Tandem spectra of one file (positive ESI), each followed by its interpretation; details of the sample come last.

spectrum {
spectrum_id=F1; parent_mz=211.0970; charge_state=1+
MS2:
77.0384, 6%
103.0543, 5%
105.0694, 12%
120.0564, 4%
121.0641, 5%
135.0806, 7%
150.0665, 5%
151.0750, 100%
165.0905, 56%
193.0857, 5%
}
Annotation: C11H15O4+; most likely C11H14O4 as [M+H]+. No structure assigned.
Possible structures for C11H14O4 [M+H]+ (probability): 3-(3,5-dimethoxyphenyl)propanoic acid, COc1cc(CCC(=O)O)cc(OC)c1 (0.26); COc1ccc(CCC(=O)O)cc1OC (0.08); none of these (0.66)
Assigned peaks: 77.0384 C6H5+ (C5H10O4 lost); 103.0543 C8H7+ (C3H8O4 lost); 105.0694 C8H9+ (C3H6O4 lost); 121.0641 C8H9O+ (C3H6O3 lost); 135.0806 C9H11O+ (C2H4O3 lost); 151.0750 C9H11O2+ (C2H4O2 lost); 165.0905 C10H13O2+ (CH2O2 lost); 193.0857 C11H13O3+ (H2O lost)

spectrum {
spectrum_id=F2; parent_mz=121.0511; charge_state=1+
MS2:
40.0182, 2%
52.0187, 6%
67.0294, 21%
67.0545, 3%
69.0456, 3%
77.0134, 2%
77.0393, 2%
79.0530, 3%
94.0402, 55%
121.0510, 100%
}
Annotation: [M+H]+, C5H4N4, c1ncc2nc[nH]c2n1, Purine [level 2] Stereochemistry is not determined. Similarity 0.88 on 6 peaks.
Assigned peaks: 40.0182 C2H2N+ (C3H3N3 lost); 52.0187 C3H2N+ (C2H3N3 lost); 67.0294 C3H3N2+ (C2H2N2 lost); 77.0134 C4HN2+ (CH4N2 lost); 94.0402 C4H4N3+ (HCN lost); 121.0510 precursor

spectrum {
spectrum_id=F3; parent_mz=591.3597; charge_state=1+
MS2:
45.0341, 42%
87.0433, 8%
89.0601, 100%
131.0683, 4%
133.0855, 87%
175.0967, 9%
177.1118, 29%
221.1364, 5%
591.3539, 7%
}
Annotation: HO-PEG13-OH, OCCOCCOCCOCCOCCOCCOCCOCCOCCOCCOCCOCCOCCO; C26H54O14, [M+H]+. No standard was run.
Possible structures for C26H54O14 [M+H]+ (probability): HO-PEG13-OH, OCCOCCOCCOCCOCCOCCOCCOCCOCCOCCOCCOCCOCCO (0.94); none of these (0.06)
Assigned peaks: 45.0341 C2H5O+; 87.0433 C4H7O2+; 89.0601 C4H9O2+ (*CCOCCO); 133.0855 C6H13O3+ (*CCOCCOCCO); 175.0967 C8H15O4+; 177.1118 C8H17O4+ (*CCOCCOCCOCCO); 591.3539 precursor

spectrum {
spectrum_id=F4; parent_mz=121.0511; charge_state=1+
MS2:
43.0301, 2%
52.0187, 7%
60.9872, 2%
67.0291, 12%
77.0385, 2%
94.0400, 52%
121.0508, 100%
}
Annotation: Level 2: Purine | C5H4N4 | [M+H]+ | c1ncc2nc[nH]c2n1 A positional isomer or stereoisomer could give the same spectrum. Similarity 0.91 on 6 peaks.
Assigned peaks: 52.0187 C3H2N+ (C2H3N3 lost); 67.0291 C3H3N2+ (C2H2N2 lost); 94.0400 C4H4N3+ (HCN lost); 121.0508 precursor

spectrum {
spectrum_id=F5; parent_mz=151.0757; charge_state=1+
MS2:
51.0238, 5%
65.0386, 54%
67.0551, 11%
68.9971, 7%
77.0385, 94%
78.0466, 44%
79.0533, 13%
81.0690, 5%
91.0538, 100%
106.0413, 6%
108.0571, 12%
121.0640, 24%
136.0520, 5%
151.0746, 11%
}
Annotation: Composition C9H11O2+; not identified further. Possibly formed in the source.
Assigned peaks: 51.0238 C4H3+ (C5H8O2 lost); 65.0386 C5H5+ (C4H6O2 lost); 67.0551 C5H7+ (C4H4O2 lost); 68.9971 C3HO2+ (C6H10 lost); 77.0385 C6H5+ (C3H6O2 lost); 78.0466 C6H6+•; 79.0533 C6H7+ (C3H4O2 lost); 81.0690 C6H9+ (C3H2O2 lost); 91.0538 C7H7+ (C2H4O2 lost); 108.0571 C7H8O+•; 121.0640 C8H9O+ (CH2O lost); 151.0746 precursor

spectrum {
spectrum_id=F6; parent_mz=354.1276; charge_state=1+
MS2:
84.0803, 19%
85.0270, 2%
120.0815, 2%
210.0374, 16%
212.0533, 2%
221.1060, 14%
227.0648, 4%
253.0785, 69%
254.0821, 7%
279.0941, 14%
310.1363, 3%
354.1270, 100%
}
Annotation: C19H20N3O2S+; most likely C19H19N3O2S as [M+H]+. No structure assigned. Likely class: Benzothiazepines.
Possible structures for C19H19N3O2S [M+H]+ (probability): O=C(O)CN1CCN(C2=Nc3ccccc3Sc3ccccc32)CC1 (in silico) (0.20); none of these (0.80)
Assigned peaks: 84.0803 C5H10N+; 210.0374 C13H8NS+ (C6H12N2O2 lost); 253.0785 C15H13N2S+ (C4H7NO2 lost); 279.0941 C17H15N2S+ (C2H5NO2 lost); 310.1363 C18H20N3S+ (CO2 lost); 354.1270 precursor

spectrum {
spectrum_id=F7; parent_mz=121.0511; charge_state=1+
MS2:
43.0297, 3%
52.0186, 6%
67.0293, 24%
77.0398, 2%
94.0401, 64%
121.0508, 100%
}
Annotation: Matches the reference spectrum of Purine. Formula C5H4N4, ion [M+H]+, structure n1cnc2[nH]cnc2c1. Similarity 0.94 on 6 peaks.
Assigned peaks: 52.0186 C3H2N+ (C2H3N3 lost); 67.0293 C3H3N2+ (C2H2N2 lost); 94.0401 C4H4N3+ (HCN lost); 121.0508 precursor

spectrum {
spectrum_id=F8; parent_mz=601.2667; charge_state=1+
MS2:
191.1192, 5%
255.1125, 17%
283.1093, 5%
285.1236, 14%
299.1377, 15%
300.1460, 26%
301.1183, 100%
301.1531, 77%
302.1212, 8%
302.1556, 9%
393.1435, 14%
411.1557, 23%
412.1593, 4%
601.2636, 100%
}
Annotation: C33H37N4O7+; most likely C33H36N4O7 as [M+H]+. No structure assigned. Likely class: Tetrapyrroles and derivatives.
Assigned peaks: 255.1125 C15H15N2O2+; 285.1236 C16H17N2O3+; 299.1377 C17H19N2O3+; 300.1460 C17H20N2O3+•; 301.1183 C16H17N2O4+; 301.1531 C17H21N2O3+; 393.1435 C22H21N2O5+; 411.1557 C22H23N2O6+ (C11H14N2O lost); 601.2636 precursor

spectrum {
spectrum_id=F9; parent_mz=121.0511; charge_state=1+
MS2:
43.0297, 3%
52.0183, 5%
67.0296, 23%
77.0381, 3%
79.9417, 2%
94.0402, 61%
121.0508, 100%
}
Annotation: Purine, C5H4N4, [M+H]+, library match (level 2). SMILES c1ncc2nc[nH]c2n1 No standard was run, so an isomer is possible. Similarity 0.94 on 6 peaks.
Assigned peaks: 52.0183 C3H2N+ (C2H3N3 lost); 67.0296 C3H3N2+ (C2H2N2 lost); 94.0402 C4H4N3+ (HCN lost); 121.0508 precursor

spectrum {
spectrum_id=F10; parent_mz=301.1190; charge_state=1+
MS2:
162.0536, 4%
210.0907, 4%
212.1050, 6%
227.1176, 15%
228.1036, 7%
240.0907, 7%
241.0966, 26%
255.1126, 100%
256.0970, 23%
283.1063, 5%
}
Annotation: C16H17N2O4+; most likely C16H16N2O4 as [M+H]+. No structure assigned.
Assigned peaks: 210.0907 C14H12NO+ (C2H5NO3 lost); 227.1176 C14H15N2O+ (C2H2O3 lost); 241.0966 C14H13N2O2+ (C2H4O2 lost); 255.1126 C15H15N2O2+ (CH2O2 lost); 256.0970 C15H14NO3+ (CH3NO lost); 283.1063 C16H15N2O3+ (H2O lost)

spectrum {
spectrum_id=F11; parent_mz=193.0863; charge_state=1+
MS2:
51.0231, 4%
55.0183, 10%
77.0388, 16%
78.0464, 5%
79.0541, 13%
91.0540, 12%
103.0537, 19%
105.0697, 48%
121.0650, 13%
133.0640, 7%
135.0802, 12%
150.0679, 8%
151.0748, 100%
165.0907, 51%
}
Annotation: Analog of Safrole (C=CCc1ccc2c(c1)OCO2); mass difference +30.0106, +CH2O. Formula C11H12O3, [M+H]+. The formula is firmer than the structure. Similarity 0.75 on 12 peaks.
Assigned peaks: 55.0183 C3H3O+ (C8H10O2 lost); 79.0541 C6H7+ (C5H6O3 lost); 91.0540 C7H7+ (C4H6O3 lost); 103.0537 C8H7+ (C3H6O3 lost); 105.0697 C8H9+ (C3H4O3 lost); 121.0650 C8H9O+ (C3H4O2 lost); 133.0640 C9H9O+ (C2H4O2 lost); 135.0802 C9H11O+ (C2H2O2 lost); 151.0748 C9H11O2+ (C2H2O lost); 165.0907 C10H13O2+ (CO lost)

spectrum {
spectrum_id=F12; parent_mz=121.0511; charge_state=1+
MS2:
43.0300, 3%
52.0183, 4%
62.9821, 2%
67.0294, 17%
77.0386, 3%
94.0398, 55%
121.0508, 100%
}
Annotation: Neutral formula C5H4N4 ([M+H]+); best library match Purine, SMILES c1ncc2nc[nH]c2n1. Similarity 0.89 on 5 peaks.
Assigned peaks: 52.0183 C3H2N+ (C2H3N3 lost); 67.0294 C3H3N2+ (C2H2N2 lost); 94.0398 C4H4N3+ (HCN lost); 121.0508 precursor

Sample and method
Organism or sample type: Homo sapiens
Mass spectrometer: 6545 Q-TOF LC/MS
Dose: 20 uL injection
Dataset: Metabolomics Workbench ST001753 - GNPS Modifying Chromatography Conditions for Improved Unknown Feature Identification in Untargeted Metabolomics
Tags: GNPS
